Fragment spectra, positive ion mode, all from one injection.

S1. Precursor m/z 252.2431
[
98.096	6 "C6H12N+"
138.127	9 "C9H16N+"
140.143	100 "C9H18N+"
153.138	50 "C9H17N2+ loss of C6H13N"
155.154	6 "C9H19N2+ loss of C6H11N"
180.174	14 "C12H22N+ loss of C3H8N2"
195.185	20 "C12H23N2+ loss of C3H7N"
252.244	24 "precursor"
]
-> Likely formula C15H29N3 ([M+H]+, ion C15H30N3+). (p = 0.98). Retention 1859 s.

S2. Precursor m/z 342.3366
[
90.055	2 "C3H8NO2+"
95.086	2 "C7H11+"
97.101	3 "C7H13+"
114.091	3 "C6H12NO+"
118.086	14 "C5H12NO2+"
153.139	2
154.123	2 "C9H16NO+"
155.118	6
156.121	3
170.142	2
171.144	2
229.235	3
272.296	3 "C17H38NO+ loss of C4H6O"
282.315	14 "C19H40N+ loss of C2H4O2"
294.314	3 "C20H40N+ loss of CH4O2"
296.331	5 "C20H42N+ loss of CH2O2"
298.310	5 "C19H40NO+ loss of C2H4O"
311.294	3 "C20H39O2+ loss of CH5N"
312.326	18 "C20H42NO+ loss of CH2O"
314.341	2 "C20H44NO+ loss of CO"
324.326	31 "C21H42NO+ loss of H2O"
342.337	100 "precursor"
]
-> Tentative composition C21H44NO2+. (p = 0.79). Retention 1893 s.

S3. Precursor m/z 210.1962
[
96.081	4 "C6H10N+"
98.096	14 "C6H12N+"
113.107	11 "C6H13N2+ loss of C6H11N"
138.128	43 "C9H16N+ loss of C3H8N2"
148.112	4
150.091	3
153.138	100 "C9H17N2+ loss of C3H7N"
192.137	4
193.169	9 "C12H21N2+ loss of NH3"
210.196	20 "precursor"
]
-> Likely formula C12H23N3 ([M+H]+, ion C12H24N3+). (p = 0.85). Retention 1904 s.

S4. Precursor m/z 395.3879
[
95.086	46 "C7H11+"
97.101	61 "C7H13+"
109.101	100 "C8H13+"
111.117	68 "C8H15+"
121.101	5 "C9H13+"
123.117	71 "C9H15+"
125.132	27 "C9H17+"
127.112	17 "C8H15O+"
129.102	18
135.117	8 "C10H15+"
137.132	49 "C10H17+"
139.148	6 "C10H19+"
149.132	23 "C11H17+"
151.148	56 "C11H19+"
163.148	8 "C12H19+"
165.164	23 "C12H21+"
177.164	9 "C13H21+"
179.179	10 "C13H23+"
191.179	23 "C14H23+"
193.195	11 "C14H25+"
233.226	9
339.246	32
]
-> C26H51O2+ fits the precursor and fragments; [M+H]+ of C26H50O2. Structure not assigned. Retention 1910 s.

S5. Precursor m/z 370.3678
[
97.101	5 "C7H13+"
98.096	5 "C6H12N+"
100.076	8 "C5H10NO+"
109.101	4 "C8H13+"
112.112	5 "C7H14N+"
280.300	10 "C19H38N+ loss of C4H10O2"
282.314	3
297.305	4
310.346	28 "C21H44N+ loss of C2H4O2"
311.293	5 "C20H39O2+ loss of C3H9N"
312.326	21 "C20H42NO+ loss of C3H6O"
314.183	3
322.346	7 "C22H44N+ loss of CH4O2"
324.326	7 "C21H42NO+ loss of C2H6O"
340.357	42 "C22H46NO+ loss of CH2O"
342.365	5
352.358	100 "C23H46NO+ loss of H2O"
]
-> Likely formula C23H47NO2 ([M+H]+, ion C23H48NO2+). (p = 0.79). Retention 1913 s.

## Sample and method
Organism: Homo sapiens
Mass spectrometer: LTQ Orbitrap Velos
Method: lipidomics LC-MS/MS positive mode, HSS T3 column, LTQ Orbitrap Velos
Material: primary human airway epithelial cells
Treatment: mock infection
Time: 24 h
Data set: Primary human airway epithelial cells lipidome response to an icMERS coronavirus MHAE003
